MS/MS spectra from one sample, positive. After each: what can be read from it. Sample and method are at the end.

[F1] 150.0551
peak_list = {90.9034: 46, 94.0653: (38, "C6H8N+ (C2O2 lost)"), 95.0491: (23, "C6H7O+ (C2HNO lost)"), 99.0032: 14, 105.9627: 10, 107.0494: (9, "C7H7O+ (HNCO lost)"), 108.0443: (12, "C6H6NO+ (C2H2O lost)"), 108.9137: 8, 112.0035: 9, 116.9660: 17, 121.0284: (23, "C7H5O2+ (CH3N lost)"), 121.0646: 12, 122.0193: 44, 122.0601: (155, "C7H8NO+ (CO lost)"), 122.0962: 25, 128.0182: 8, 131.9297: 14, 132.0039: 10, 132.0442: (41, "C8H6NO+ (H2O lost)"), 133.0288: (31, "C8H5O2+ (NH3 lost)"), 144.0883: 7, 150.0550: (999, "C8H8NO2+ precursor")}
ID: Ion formula C8H8NO2+; adduct and structure open. (p = 1.00). RT = 38 s

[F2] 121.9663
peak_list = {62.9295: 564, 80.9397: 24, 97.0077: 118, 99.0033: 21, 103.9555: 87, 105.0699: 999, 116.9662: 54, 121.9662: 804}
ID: Unassigned. RT = 39 s

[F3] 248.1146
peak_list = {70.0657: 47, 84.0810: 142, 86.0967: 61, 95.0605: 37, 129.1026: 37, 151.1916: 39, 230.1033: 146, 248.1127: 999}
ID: Not annotated. RT = 43 s

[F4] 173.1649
peak_list = {57.0704: (50, "C4H9+"), 72.0811: (448, "C4H10N+"), 85.0649: (99, "C5H9O+ (C4H12N2 lost)"), 86.0966: (61, "C5H12N+ (C4H9NO lost)"), 114.0913: (86, "C6H12NO+ (C3H9N lost)"), 128.1070: 24, 156.1384: (999, "C9H18NO+ (NH3 lost)"), 173.1649: (241, "C9H21N2O+ precursor")}
ID: C9H21N2O+; most likely C9H20N2O as [M+H]+. No structure assigned. (p = 0.99). RT = 44 s

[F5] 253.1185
peak_list = {60.0449: (660, "C2H6NO+"), 62.9962: 40, 69.0703: (34, "C5H9+"), 70.0654: (75, "C4H8N+"), 86.0963: (38, "C5H12N+"), 87.0560: (46, "C3H7N2O+"), 110.0713: 175, 112.1291: 39, 120.0808: (822, "C8H10N+"), 139.0501: (84, "C6H7N2O2+"), 141.0658: 42, 166.0864: (999, "C9H12NO2+ (C3H5NO2 lost)"), 207.1131: (210, "C11H15N2O2+ (CH2O2 lost)"), 241.8244: 36, 253.1185: (387, "C12H17N2O4+ precursor")}
ID: Formula C12H16N2O4, ion [M+H]+. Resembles Ser-phe (NC(CO)C(=O)NC(Cc1ccccc1)C(=O)O) but not peak for peak; possibly an isomer. RT = 44 s

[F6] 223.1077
peak_list = {81.0061: 21, 84.0808: 32, 86.0964: (51, "C5H12N+"), 110.0720: 24, 120.0809: (999, "C8H10N+"), 129.1025: 30, 146.0636: 22, 166.0865: (477, "C9H12NO2+ (C2H3NO lost)"), 177.1023: (194, "C10H13N2O+ (CH2O2 lost)")}
ID: [M+H]+ of C11H14N2O3: Glycyl-phenylalanine, NCC(=O)NC(Cc1ccccc1)C(=O)O, or an isomer much like it. (p = 0.93). RT = 49 s.
Structure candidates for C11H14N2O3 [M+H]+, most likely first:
Glycyl-phenylalanine, NCC(=O)NC(Cc1ccccc1)C(=O)O (0.93)
other (0.07)

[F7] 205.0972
peak_list = {58.0657: 34, 115.0429: 27, 118.0654: (92, "C8H8N+ (C3H5NO2 lost)"), 120.0808: 193, 121.0839: 25, 132.0809: (91, "C9H10N+ (C2H3NO2 lost)"), 133.0745: 29, 144.0811: (120, "C10H10N+ (CH3NO2 lost)"), 146.0601: (828, "C9H8NO+ (C2H5NO lost)"), 148.1120: 50, 159.0915: (93, "C10H11N2+ (CH2O2 lost)"), 170.0605: (60, "C11H8NO+ (H2O + NH3 lost)"), 177.1012: 25, 188.0706: (999, "C11H10NO2+ (NH3 lost)")}
ID: Level 2: Tryptophan | C11H12N2O2 | [M+H]+ | c1[nH]c2ccccc2c1CC(N)C(=O)O The isomer O=C(O)CNCc1c[nH]c2ccccc12 fits about as well. RT = 50 s

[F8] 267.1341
peak_list = {56.0499: (84, "C3H6N+"), 58.0657: (60, "C3H8N+"), 74.0604: (999, "C3H8NO+"), 84.0446: (37, "C4H6NO+"), 84.0808: (50, "C5H10N+"), 86.0966: (57, "C5H12N+"), 95.0607: 41, 111.1415: 41, 112.0868: 236, 119.8945: 40, 120.0808: (412, "C8H10N+"), 128.1069: 45, 166.0863: (479, "C9H12NO2+"), 168.0609: 40, 221.1287: (96, "C12H17N2O2+ (CH2O2 lost)"), 267.1348: (78, "C13H19N2O4+ precursor")}
ID: Formula C13H18N2O4, ion [M+H]+. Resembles H-Thr-Phe-OH (CC(O)C(N)C(=O)NC(Cc1ccccc1)C(=O)O) but not peak for peak; possibly an isomer. RT = 54 s

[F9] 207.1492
peak_list = {72.0810: (402, "C4H10N+"), 91.0543: (156, "C7H7+"), 120.0811: (181, "C8H10N+ (C4H9NO lost)"), 144.0807: (53, "C10H10N+ (C2H9NO lost)"), 148.0748: (52, "C9H10NO+ (C3H9N lost)"), 179.0530: 134, 190.1225: (999, "C12H16NO+ (NH3 lost)"), 207.1496: (285, "C12H19N2O+ precursor")}
ID: C12H19N2O+; most likely C12H18N2O as [M+H]+. No structure assigned. Class: Benzene and substituted derivatives. (p = 0.99). RT = 61 s.
Structure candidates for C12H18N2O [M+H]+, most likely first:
N-(4-aminobutyl)-2-phenylacetamide, NCCCCNC(=O)Cc1ccccc1 (in silico) (0.22)
other (0.78)

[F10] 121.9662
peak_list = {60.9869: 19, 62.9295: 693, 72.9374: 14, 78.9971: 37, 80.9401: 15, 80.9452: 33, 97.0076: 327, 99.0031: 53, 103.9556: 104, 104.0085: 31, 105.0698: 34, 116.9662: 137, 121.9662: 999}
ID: No confident match or formula. RT = 61 s

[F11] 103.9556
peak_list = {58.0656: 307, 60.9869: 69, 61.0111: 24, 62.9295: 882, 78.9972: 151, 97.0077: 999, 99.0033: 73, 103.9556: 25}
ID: No confident match or formula. RT = 62 s

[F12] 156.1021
peak_list = {65.8853: 29, 67.0202: 27, 69.0702: (291, "C5H9+ (C3H5NO2 lost)"), 72.9375: 48, 88.8946: 33, 93.0700: (63, "C7H9+ (CH5NO2 lost)"), 95.0855: (174, "C7H11+ (CH3NO2 lost)"), 96.0446: (49, "C5H6NO+ (C3H8O lost)"), 96.0806: (50, "C6H10N+ (C2H4O2 lost)"), 97.0648: (189, "C6H9O+ (C2H5NO lost)"), 98.0604: (39, "C5H8NO+ (C3H6O lost)"), 98.0963: (42, "C6H12N+ (C2H2O2 lost)"), 110.0601: (99, "C6H8NO+ (C2H6O lost)"), 110.0713: 132, 110.0964: (106, "C7H12N+ (CH2O2 lost)"), 111.0806: (85, "C7H11O+ (CH3NO lost)"), 126.0910: (170, "C7H12NO+ (CH2O lost)"), 138.0910: (160, "C8H12NO+ (H2O lost)"), 139.0754: (96, "C8H11O2+ (NH3 lost)"), 156.1020: (999, "C8H14NO2+ precursor")}
ID: Ion formula C8H14NO2+; adduct and structure open. (p = 0.99). RT = 63 s

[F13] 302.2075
peak_list = {72.0811: (141, "C4H10N+"), 86.0965: (999, "C5H12N+"), 129.1023: (82, "C6H13N2O+"), 163.9718: 66, 189.1233: (117, "C8H17N2O3+"), 199.1804: (232, "C11H23N2O+"), 227.1752: (90, "C12H23N2O2+ (C2H5NO2 lost)")}
ID: C14H28N3O4+; most likely C14H27N3O4 as [M+H]+. No structure assigned. (p = 0.95). RT = 66 s

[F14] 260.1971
peak_list = {84.0809: (999, "C5H10N+"), 86.0966: (409, "C5H12N+"), 101.1075: (72, "C5H13N2+"), 110.0713: 52, 124.0751: 58, 129.1023: (450, "C6H13N2O+"), 130.0865: (290, "C6H12NO2+"), 147.1129: (525, "C6H15N2O2+"), 243.1702: (100, "C12H23N2O3+ (NH3 lost)"), 260.1972: (333, "C12H26N3O3+ precursor")}
ID: C12H25N3O3, seen as [M+H]+. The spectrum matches H-Lys-Leu-OH, CC(C)CC(NC(=O)C(N)CCCCN)C(=O)O (MSI level 2). Ambiguous: isoleucyl-lysine (CCC(C)C(N)C(=O)NC(CCCCN)C(=O)O) fits too. RT = 74 s

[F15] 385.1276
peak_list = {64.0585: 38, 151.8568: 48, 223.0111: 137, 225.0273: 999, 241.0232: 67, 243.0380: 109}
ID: No annotation. RT = 74 s

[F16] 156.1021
peak_list = {55.0548: (44, "C4H7+"), 57.0340: (28, "C3H5O+ (C5H9NO lost)"), 58.0656: (19, "C3H8N+ (C5H6O2 lost)"), 67.0545: (20, "C5H7+ (C3H7NO2 lost)"), 69.0703: (279, "C5H9+ (C3H5NO2 lost)"), 71.0497: (27, "C4H7O+ (C4H7NO lost)"), 82.0652: (22, "C5H8N+ (C3H6O2 lost)"), 83.0857: (30, "C6H11+ (C2H3NO2 lost)"), 93.0698: (55, "C7H9+ (CH5NO2 lost)"), 95.0857: (208, "C7H11+ (CH3NO2 lost)"), 97.0649: (188, "C6H9O+ (C2H5NO lost)"), 98.0601: (22, "C5H8NO+ (C3H6O lost)"), 98.0964: (72, "C6H12N+ (C2H2O2 lost)"), 110.0604: (106, "C6H8NO+ (C2H6O lost)"), 110.0717: 62, 110.0967: (111, "C7H12N+ (CH2O2 lost)"), 111.0806: (72, "C7H11O+ (CH3NO lost)"), 126.0914: (129, "C7H12NO+ (CH2O lost)"), 128.1070: (21, "C7H14NO+ (CO lost)"), 138.0916: (153, "C8H12NO+ (H2O lost)"), 139.0754: (112, "C8H11O2+ (NH3 lost)"), 156.1021: (999, "C8H14NO2+ precursor")}
ID: Ion formula C8H14NO2+; adduct and structure open. (p = 0.99). RT = 85 s

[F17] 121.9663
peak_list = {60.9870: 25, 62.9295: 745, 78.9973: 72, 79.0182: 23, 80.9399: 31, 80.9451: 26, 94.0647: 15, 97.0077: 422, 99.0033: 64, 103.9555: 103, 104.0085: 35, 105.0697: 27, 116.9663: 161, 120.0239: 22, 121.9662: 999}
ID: No annotation. RT = 85 s

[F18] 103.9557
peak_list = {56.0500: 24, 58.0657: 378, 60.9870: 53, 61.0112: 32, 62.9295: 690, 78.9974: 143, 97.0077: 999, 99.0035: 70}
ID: Unknown. RT = 88 s

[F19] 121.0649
peak_list = {53.0391: (43, "C4H5+ (C4H4O lost)"), 57.9814: 13, 62.9295: 208, 70.9421: 19, 79.0542: (27, "C6H7+ (C2H2O lost)"), 84.9599: 59, 91.0543: (270, "C7H7+ (CH2O lost)"), 93.0699: (433, "C7H9+ (CO lost)"), 95.0492: (113, "C6H7O+ (C2H2 lost)"), 97.0076: 66, 103.0543: (314, "C8H7+ (H2O lost)"), 103.9557: 36, 104.0575: 29, 105.0450: 31, 115.9701: 34, 116.9661: 79, 121.0649: (999, "C8H9O+ precursor")}
ID: Ion formula C8H9O+; adduct and structure open. (p = 1.00). RT = 93 s

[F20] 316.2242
peak_list = {69.0704: (46, "C5H9+"), 70.0654: (65, "C4H8N+"), 80.9029: 47, 84.0810: (73, "C5H10N+"), 86.0966: (999, "C5H12N+"), 116.0706: (160, "C5H10NO2+"), 159.0654: (74, "C7H11O4+"), 173.1291: (80, "C8H17N2O2+"), 176.0920: (95, "C7H14NO4+"), 181.9913: 43, 199.1807: (224, "C11H23N2O+"), 203.1388: (82, "C9H19N2O3+"), 216.1237: (241, "C10H18NO4+"), 227.1757: (91, "C12H23N2O2+ (C3H7NO2 lost)"), 236.2927: 37}
ID: C15H30N3O4+; most likely C15H29N3O4 as [M+H]+. No structure assigned. (p = 0.94). RT = 94 s.
Structure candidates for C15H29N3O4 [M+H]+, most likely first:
Ile-Ile-Ala, CCC(C)C(N)C(=O)NC(C(=O)NC(C)C(=O)O)C(C)CC (0.08)
Leu-Leu-Ala, CC(C)CC(N)C(=O)NC(CC(C)C)C(=O)NC(C)C(=O)O (0.06)
Ile-Leu-Ala, CCC(C)C(N)C(=O)NC(CC(C)C)C(=O)NC(C)C(=O)O (0.06)
Leu-Ile-Ala, CCC(C)C(NC(=O)C(N)CC(C)C)C(=O)NC(C)C(=O)O (0.05)
other (0.75)

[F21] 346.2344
peak_list = {55.9498: 50, 86.0966: (999, "C5H12N+"), 109.1123: 57, 115.1131: 59, 199.1806: (444, "C11H23N2O+"), 227.1759: (135, "C12H23N2O2+"), 233.1493: (90, "C10H21N2O4+"), 340.7683: 75}
ID: C16H32N3O5+; most likely C16H31N3O5 as [M+H]+. No structure assigned. (p = 0.98). RT = 101 s

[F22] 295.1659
peak_list = {54.0265: 23, 84.0811: 30, 86.0967: (106, "C5H12N+"), 91.0542: (44, "C7H7+"), 119.0492: (61, "C8H7O+"), 120.0809: 30, 126.0688: 34, 132.1012: 31, 136.0758: (999, "C8H10NO+"), 141.0659: (72, "C6H9N2O2+"), 182.0813: 39, 210.1130: (130, "C11H16NO3+ (C4H7NO lost)"), 295.1651: (131, "C15H23N2O4+ precursor")}
ID: [M+H]+ of C15H22N2O4: H-Tyr-Leu-OH, CC(C)CC(NC(=O)C(N)Cc1ccc(O)cc1)C(=O)O, or an isomer much like it. (p = 0.91). RT = 109 s.
Structure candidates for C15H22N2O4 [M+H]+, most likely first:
H-Tyr-Leu-OH, CC(C)CC(NC(=O)C(N)Cc1ccc(O)cc1)C(=O)O (0.39)
H-Tyr-Ile-OH, CCC(C)C(NC(=O)C(N)Cc1ccc(O)cc1)C(=O)O (0.09)
other (0.52)

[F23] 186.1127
peak_list = {55.0548: (131, "C4H7+"), 56.9323: 35, 69.0339: (77, "C4H5O+"), 72.0812: (71, "C4H10N+"), 83.0491: (50, "C5H7O+"), 83.0858: (363, "C6H11+"), 86.0964: (70, "C5H12N+"), 87.0998: 55, 98.0965: (46, "C6H12N+ (C3H4O3 lost)"), 126.0915: (999, "C7H12NO+ (C2H4O2 lost)"), 158.1185: (54, "C8H16NO2+ (CO lost)"), 186.1125: (196, "C9H16NO3+ precursor")}
ID: Ion formula C9H16NO3+; adduct and structure open. (p = 0.99). RT = 111 s

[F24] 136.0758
peak_list = {55.9350: 20, 56.9653: 106, 91.0543: (999, "C7H7+ (CH3NO lost)"), 118.0650: 37, 119.0492: (182, "C8H7O+ (NH3 lost)"), 136.0757: (380, "C8H10NO+ precursor")}
ID: Ion formula C8H10NO+; adduct and structure open. (p = 1.00). RT = 115 s

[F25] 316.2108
peak_list = {62.0604: (53, "C2H8NO+"), 72.0810: 33, 81.0700: (74, "C6H9+"), 84.0443: 20, 84.0809: (62, "C5H10N+"), 86.0965: (390, "C5H12N+"), 95.0858: 21, 102.0914: (999, "C5H12NO+"), 115.0388: 38, 116.0709: 31, 123.1168: (222, "C9H15+"), 128.1071: (43, "C7H14NO+"), 130.0656: 36, 173.1287: 20, 188.0698: 29, 199.1809: 125, 227.1757: 28, 262.3266: 21, 316.2130: (401, "C16H30NO5+ precursor")}
ID: C16H30NO5+; most likely C16H29NO5 as [M+H]+. No structure assigned. (p = 0.94). RT = 119 s.
Structure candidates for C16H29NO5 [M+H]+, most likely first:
COC(=O)CCC(=O)OCCN1C(C)(C)CC(O)CC1(C)C (0.10)
CC1(C)CC(OC(=O)CCCC(=O)O)CC(C)(C)N1CCO (in silico) (0.04)
COC(=O)CCC(=O)OC1CC(C)(C)N(CCO)C(C)(C)C1 (in silico) (0.04)
other (0.82)

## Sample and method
Source given for the study: environmental samples
MS platform: Q Exactive
Preparation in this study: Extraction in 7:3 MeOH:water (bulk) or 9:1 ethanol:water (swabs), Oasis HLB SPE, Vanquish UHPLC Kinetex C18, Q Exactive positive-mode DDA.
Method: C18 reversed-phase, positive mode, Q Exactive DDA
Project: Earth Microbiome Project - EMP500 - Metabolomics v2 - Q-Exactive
